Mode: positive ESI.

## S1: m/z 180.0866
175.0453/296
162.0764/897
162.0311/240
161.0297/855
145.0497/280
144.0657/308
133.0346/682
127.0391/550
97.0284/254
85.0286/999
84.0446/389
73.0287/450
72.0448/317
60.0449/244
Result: Ion formula C6H14NO5+; adduct and structure open. (p = 1.00). RT = 0.3 min.
Annotated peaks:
- 162.0764 = C6H12NO4+ loss of H2O
- 145.0497 = C6H9O4+ loss of H2O + NH3
- 144.0657 = C6H10NO3+ loss of 2 H2O
- 127.0391 = C6H7O3+ loss of 2 H2O + NH3
- 97.0284 = C5H5O2+ loss of CH9NO3
- 85.0286 = C4H5O2+ loss of C2H9NO3
- 84.0446 = C4H6NO+ loss of C2H8O4
- 73.0287 = C3H5O2+
- 72.0448 = C3H6NO+
- 60.0449 = C2H6NO+
Ranked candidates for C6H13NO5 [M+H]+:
- Glucosamine, NC1C(O)OC(CO)C(O)C1O 0.23
- 2-amino-3,4,5,6-tetrahydroxyhexanal, NC(C=O)C(O)C(O)C(O)CO 0.09
- 2-amino-2,5-bis(hydroxymethyl)oxolane-3,4-diol, NC1(CO)OC(CO)C(O)C1O 0.09
- none of these 0.59

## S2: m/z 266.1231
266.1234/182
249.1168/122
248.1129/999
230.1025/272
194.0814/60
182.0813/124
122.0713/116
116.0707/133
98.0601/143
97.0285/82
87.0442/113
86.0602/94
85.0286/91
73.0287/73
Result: Likely formula C10H19NO7 ([M+H]+, ion C10H20NO7+). (p = 0.96). RT = 0.3 min.
Annotated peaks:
- 266.1234 = C10H20NO7+ (precursor)
- 248.1129 = C10H18NO6+ loss of H2O
- 230.1025 = C10H16NO5+ loss of 2 H2O
- 194.0814 = C10H12NO3+ loss of H8O4
- 182.0813 = C9H12NO3+ loss of CH8O4
- 116.0707 = C5H10NO2+
- 98.0601 = C5H8NO+
- 97.0285 = C5H5O2+
- 87.0442 = C4H7O2+
- 86.0602 = C4H8NO+
- 85.0286 = C4H5O2+
- 73.0287 = C3H5O2+
Ranked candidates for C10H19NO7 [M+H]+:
- 1-[(3-carboxypropyl)amino]-1-deoxy-fructofuranose, O=C(O)CCCNCC1(O)OC(CO)C(O)C1O 0.30
- O=C(O)CCCNCC1(O)OCC(O)C(O)C1O 0.09
- O=C(O)CCCNC1C(O)OC(CO)C(O)C1O 0.06
- O=C(O)CCCNCC(=O)C(O)C(O)C(O)CO 0.04
- O=C(O)CCCNCC1OC(O)(CO)C(O)C1O 0.03
- none of these 0.48

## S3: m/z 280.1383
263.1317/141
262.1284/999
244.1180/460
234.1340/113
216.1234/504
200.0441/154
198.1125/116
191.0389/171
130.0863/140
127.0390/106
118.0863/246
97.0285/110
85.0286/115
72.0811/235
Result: Likely formula C11H21NO7 ([M+H]+, ion C11H22NO7+). (p = 0.98). RT = 0.3 min.
Annotated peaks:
- 262.1284 = C11H20NO6+ loss of H2O
- 244.1180 = C11H18NO5+ loss of 2 H2O
- 234.1340 = C10H20NO5+ loss of CH2O2
- 216.1234 = C10H18NO4+ loss of CH2O2 + H2O
- 198.1125 = C10H16NO3+ loss of CH6O4
- 130.0863 = C6H12NO2+
- 127.0390 = C6H7O3+
- 118.0863 = C5H12NO2+
- 97.0285 = C5H5O2+
- 85.0286 = C4H5O2+
- 72.0811 = C4H10N+
Ranked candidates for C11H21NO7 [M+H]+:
- N-(1-Deoxy-1-fructosyl)valine, CC(C)C(NCC1(O)OC(CO)C(O)C1O)C(=O)O 0.15
- CC(C)C(NCC(=O)C(O)C(O)C(O)CO)C(=O)O 0.08
- N-(1-deoxy-fructopyranos-1-yl)-valine betaine, CC(C)C(NCC1(O)OCC(O)C(O)C1O)C(=O)O 0.07
- none of these 0.70

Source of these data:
Species: Homo sapiens
Instrument: Q Exactive
This injection: time: day 1; method: C18 reverse phase, positive ESI, Q Exactive; extract: ethanol-water (9:1); material: feces
Keywords: SEED, untargeted metabolomics, fecal
MassIVE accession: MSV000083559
